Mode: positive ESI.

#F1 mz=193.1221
79.0543:34 91.0541:57[C7H7+] 93.0698:133[C7H9+] 95.0490:28 99.0440:31 105.0698:81[C8H9+ (loss of C4H8O2)] 107.0854:107[C8H11+ (loss of C4H6O2)] 109.0648:30 109.1008:23 117.0698:40 119.0853:30 121.0647:27 123.0802:38 133.0647:33 133.1011:195[C10H13+ (loss of C2H4O2)] 135.0803:999[C9H11O+ (loss of C3H6O)] 137.0595:22 147.0804:40 147.1167:29 151.1117:63[C10H15O+ (loss of C2H2O)] 157.1010:23 175.1116:112[C12H15O+ (loss of H2O)] 193.1220:141[C12H17O2+ (precursor)]
-> Composition C12H17O2+; not identified further. Confidence 1.00. Observed at 129 s.

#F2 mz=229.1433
89.1032:87 93.0698:183[C7H9+] 95.0490:211[C6H7O+] 95.0856:113[C7H11+] 99.0440:999[C5H7O2+] 105.0695:75[C8H9+] 109.0646:235[C7H9O+] 109.1008:76[C8H13+] 111.0803:88[C7H11O+] 121.0649:207[C8H9O+] 123.0801:178[C8H11O+] 133.1011:75[C10H13+ (loss of C2H8O4)] 135.0803:335[C9H11O+ (loss of C3H10O3)] 139.0752:338[C8H11O2+ (loss of C4H10O2)] 141.0569:76 153.0911:100[C9H13O2+ (loss of C3H8O2)] 165.0909:163[C10H13O2+ (loss of C2H8O2)] 167.0698:301[C9H11O3+ (loss of C3H10O)] 168.0685:102 169.0750:262 169.1221:168[C10H17O2+ (loss of C2H4O2)] 178.0620:144 180.0676:237 182.0830:105 187.1115:181 193.0859:81 197.0696:87 211.0838:401
-> C12H21O4+; most likely C12H20O4 as [M+H]+. No structure assigned. Confidence 0.93. Observed at 130 s.

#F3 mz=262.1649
81.0699:55[C6H9+] 86.0602:122[C4H8NO+] 88.0391:67[C3H6NO2+] 88.0760:106[C4H10NO+] 90.0550:108[C3H8NO2+] 93.0700:55[C7H9+] 95.0858:76[C7H11+] 98.0964:70[C6H12N+] 99.0449:54[C5H7O2+] 103.0388:157[C4H7O3+] 104.0705:49[C4H10NO2+] 106.0862:51[C4H12NO2+] 109.1006:54[C8H13+] 132.0352:46 132.0656:127[C5H10NO3+] 166.1224:145[C10H16NO+ (loss of C2H8O4)] 167.1061:71[C10H15O2+ (loss of C2H9NO3)] 172.1336:98[C9H18NO2+ (loss of C3H6O3)] 182.1536:193[C11H20NO+ (loss of CH4O4)] 184.1329:999[C10H18NO2+ (loss of C2H6O3)] 202.1429:103[C10H20NO3+ (loss of C2H4O2)] 209.1174:144[C12H17O3+ (loss of 2 H2O + NH3)] 226.1431:369[C12H20NO3+ (loss of 2 H2O)] 244.1538:99[C12H22NO4+ (loss of H2O)] 244.1905:80 262.1660:309[C12H24NO5+ (precursor)]
-> Composition C12H24NO5+; not identified further. Confidence 0.97. Observed at 130 s.

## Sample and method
Organism listed for the study: Homo sapiens
Instrument: Q Exactive
Material: surface swab
Extract: ethanol
Setting: house
Title: Homechem LCMS data
Keywords: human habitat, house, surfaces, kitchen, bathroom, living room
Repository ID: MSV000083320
